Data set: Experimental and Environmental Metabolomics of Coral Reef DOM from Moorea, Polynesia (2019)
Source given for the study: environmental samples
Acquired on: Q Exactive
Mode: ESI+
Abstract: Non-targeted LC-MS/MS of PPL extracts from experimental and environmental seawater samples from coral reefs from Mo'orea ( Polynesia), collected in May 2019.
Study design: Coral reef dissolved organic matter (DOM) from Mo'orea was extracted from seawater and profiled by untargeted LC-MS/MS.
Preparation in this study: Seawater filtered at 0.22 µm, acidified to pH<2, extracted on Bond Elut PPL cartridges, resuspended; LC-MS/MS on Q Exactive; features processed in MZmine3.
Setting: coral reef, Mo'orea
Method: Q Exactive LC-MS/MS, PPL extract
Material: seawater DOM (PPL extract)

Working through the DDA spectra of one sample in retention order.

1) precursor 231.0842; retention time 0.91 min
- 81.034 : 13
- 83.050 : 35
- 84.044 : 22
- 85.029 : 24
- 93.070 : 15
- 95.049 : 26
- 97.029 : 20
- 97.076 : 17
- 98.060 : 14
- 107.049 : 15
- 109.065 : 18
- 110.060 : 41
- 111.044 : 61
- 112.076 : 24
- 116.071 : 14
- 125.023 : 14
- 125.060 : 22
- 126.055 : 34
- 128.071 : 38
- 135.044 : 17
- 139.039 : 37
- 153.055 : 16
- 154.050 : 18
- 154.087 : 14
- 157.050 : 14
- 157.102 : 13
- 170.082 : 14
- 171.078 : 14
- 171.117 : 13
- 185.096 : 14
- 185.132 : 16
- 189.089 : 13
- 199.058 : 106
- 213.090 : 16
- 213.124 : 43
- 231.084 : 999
Likely formula C8H16O6 ([M+Na]+, ion C8H16NaO6+).
Peak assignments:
- 231.084 = C8H16NaO6+ precursor
- 199.058 = C7H12NaO5+
- 157.050 = C7H9O4+
- 153.055 = C8H9O3+
- 139.039 = C7H7O3+
- 135.044 = C8H7O2+
- 125.060 = C7H9O2+
- 125.023 = C6H5O3+
- 111.044 = C6H7O2+
- 109.065 = C7H9O+
- 107.049 = C7H7O+
- 97.029 = C5H5O2+
- 95.049 = C6H7O+
- 93.070 = C7H9+
- 85.029 = C4H5O2+
- 83.050 = C5H7O+
- 81.034 = C5H5O+

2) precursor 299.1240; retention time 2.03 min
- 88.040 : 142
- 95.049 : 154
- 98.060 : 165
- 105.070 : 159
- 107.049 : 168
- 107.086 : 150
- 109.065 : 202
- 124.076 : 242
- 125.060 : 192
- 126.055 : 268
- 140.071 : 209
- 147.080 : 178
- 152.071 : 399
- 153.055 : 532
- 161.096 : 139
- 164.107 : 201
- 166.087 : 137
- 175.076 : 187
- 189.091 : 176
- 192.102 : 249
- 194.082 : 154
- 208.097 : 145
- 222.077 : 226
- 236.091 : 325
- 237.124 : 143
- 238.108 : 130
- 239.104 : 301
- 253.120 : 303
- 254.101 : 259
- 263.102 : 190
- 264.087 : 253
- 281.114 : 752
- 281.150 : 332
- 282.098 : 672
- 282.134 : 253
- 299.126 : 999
Composition C13H19N2O6+; not identified further.
Peak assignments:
- 299.126 = C13H19N2O6+ precursor
- 282.098 = C13H16NO6+
- 281.114 = C13H17N2O5+
- 264.087 = C13H14NO5+
- 263.102 = C13H15N2O4+
- 239.104 = C11H15N2O4+
- 238.108 = C12H16NO4+
- 237.124 = C12H17N2O3+
- 236.091 = C12H14NO4+
- 222.077 = C11H12NO4+
- 208.097 = C11H14NO3+
- 194.082 = C10H12NO3+
- 192.102 = C11H14NO2+
- 189.091 = C12H13O2+
- 175.076 = C11H11O2+
- 166.087 = C9H12NO2+
- 164.107 = C10H14NO+
- 161.096 = C11H13O+
- 153.055 = C8H9O3+
- 152.071 = C8H10NO2+
- 147.080 = C10H11O+
- 140.071 = C7H10NO2+
- 126.055 = C6H8NO2+
- 125.060 = C7H9O2+
- 124.076 = C7H10NO+
- 109.065 = C7H9O+
- 107.086 = C8H11+
- 107.049 = C7H7O+
- 105.070 = C8H9+
- 98.060 = C5H8NO+
- 95.049 = C6H7O+
- 88.040 = C3H6NO2+

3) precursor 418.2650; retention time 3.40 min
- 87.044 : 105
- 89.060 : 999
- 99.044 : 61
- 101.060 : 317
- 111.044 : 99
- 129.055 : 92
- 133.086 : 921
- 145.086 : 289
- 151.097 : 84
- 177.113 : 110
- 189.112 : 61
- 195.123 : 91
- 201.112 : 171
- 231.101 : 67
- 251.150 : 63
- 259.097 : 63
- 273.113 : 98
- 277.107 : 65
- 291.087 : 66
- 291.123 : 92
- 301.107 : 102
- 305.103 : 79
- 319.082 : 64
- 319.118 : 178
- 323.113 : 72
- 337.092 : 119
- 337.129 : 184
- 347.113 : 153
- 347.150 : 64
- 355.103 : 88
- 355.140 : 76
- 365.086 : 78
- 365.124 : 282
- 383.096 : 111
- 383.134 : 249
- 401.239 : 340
Likely formula C17H36O10 ([M+NH4]+, ion C17H40NO10+).
Peak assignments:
- 401.239 = C17H37O10+
- 201.112 = C10H17O4+
- 195.123 = C8H19O5+
- 189.112 = C9H17O4+
- 177.113 = C8H17O4+
- 151.097 = C6H15O4+
- 145.086 = C7H13O3+
- 133.086 = C6H13O3+
- 129.055 = C6H9O3+
- 111.044 = C6H7O2+
- 101.060 = C5H9O2+
- 99.044 = C5H7O2+
- 89.060 = C4H9O2+
- 87.044 = C4H7O2+

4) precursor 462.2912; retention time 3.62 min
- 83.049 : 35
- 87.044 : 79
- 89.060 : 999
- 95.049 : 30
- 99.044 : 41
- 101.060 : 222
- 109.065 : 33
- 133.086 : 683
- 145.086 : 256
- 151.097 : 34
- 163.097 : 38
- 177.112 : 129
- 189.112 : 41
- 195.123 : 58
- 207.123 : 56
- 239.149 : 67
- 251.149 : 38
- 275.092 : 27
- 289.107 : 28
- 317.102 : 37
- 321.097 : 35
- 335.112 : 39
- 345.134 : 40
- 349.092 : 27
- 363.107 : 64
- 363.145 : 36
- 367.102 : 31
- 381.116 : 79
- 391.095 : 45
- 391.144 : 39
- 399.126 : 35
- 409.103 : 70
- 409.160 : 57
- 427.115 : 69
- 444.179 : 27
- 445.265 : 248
Likely formula C19H40O11 ([M+NH4]+, ion C19H44NO11+).
Peak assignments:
- 445.265 = C19H41O11+
- 239.149 = C10H23O6+
- 207.123 = C9H19O5+
- 195.123 = C8H19O5+
- 189.112 = C9H17O4+
- 177.112 = C8H17O4+
- 145.086 = C7H13O3+
- 133.086 = C6H13O3+
- 101.060 = C5H9O2+
- 99.044 = C5H7O2+
- 89.060 = C4H9O2+
- 87.044 = C4H7O2+

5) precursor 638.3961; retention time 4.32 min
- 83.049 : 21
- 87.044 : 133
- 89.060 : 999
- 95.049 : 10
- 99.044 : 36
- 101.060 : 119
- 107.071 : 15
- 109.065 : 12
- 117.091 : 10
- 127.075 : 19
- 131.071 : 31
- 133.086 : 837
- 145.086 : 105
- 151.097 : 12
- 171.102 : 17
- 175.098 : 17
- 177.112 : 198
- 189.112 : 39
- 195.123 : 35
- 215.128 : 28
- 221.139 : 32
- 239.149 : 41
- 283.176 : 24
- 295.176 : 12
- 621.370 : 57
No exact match. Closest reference: HO-PEG13-OH, OCCOCCOCCOCCOCCOCCOCCOCCOCCOCCOCCOCCOCCO ([M+NH4]+ 608.3852), shifted by +30.0106 (+CH2O). Formula C27H56O15, [M+NH4]+. The scaffold is a hypothesis.
Peak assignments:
- 295.176 = C13H27O7+
- 221.139 = C10H21O5+
- 177.112 = C8H17O4+
- 133.086 = C6H13O3+
- 117.091 = C6H13O2+
- 89.060 = C4H9O2+
- 87.044 = C4H7O2+

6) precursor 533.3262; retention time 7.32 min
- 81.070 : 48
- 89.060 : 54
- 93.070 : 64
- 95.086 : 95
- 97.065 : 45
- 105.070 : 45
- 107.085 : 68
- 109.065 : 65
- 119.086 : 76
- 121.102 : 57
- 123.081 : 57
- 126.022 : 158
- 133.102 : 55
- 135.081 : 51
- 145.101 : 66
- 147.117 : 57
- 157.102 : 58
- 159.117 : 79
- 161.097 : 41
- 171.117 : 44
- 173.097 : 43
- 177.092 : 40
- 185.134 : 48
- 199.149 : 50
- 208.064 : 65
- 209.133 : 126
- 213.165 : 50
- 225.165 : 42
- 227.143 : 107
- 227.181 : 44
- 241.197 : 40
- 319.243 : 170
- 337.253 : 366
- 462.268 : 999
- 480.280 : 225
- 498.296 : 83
Level 3: C26H45NO7S | [M+NH4]+ | Taurocholic acid or isomer | CC(CCC(=O)NCCS(=O)(=O)O)C1CCC2C3C(O)CC4CC(O)CCC4(C)C3CC(O)C12C.
Peak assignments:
- 480.280 = C26H42NO5S+
- 462.268 = C26H40NO4S+
- 319.243 = C24H31+
- 227.181 = C17H23+
- 227.143 = C16H19O+
- 225.165 = C17H21+
- 213.165 = C16H21+
- 209.133 = C16H17+
- 208.064 = C7H14NO4S+
- 171.117 = C13H15+
- 159.117 = C12H15+
- 147.117 = C11H15+
- 145.101 = C11H13+
- 133.102 = C10H13+
- 126.022 = C2H8NO3S+
- 119.086 = C9H11+
- 107.085 = C8H11+
- 105.070 = C8H9+
- 95.086 = C7H11+
- 81.070 = C6H9+
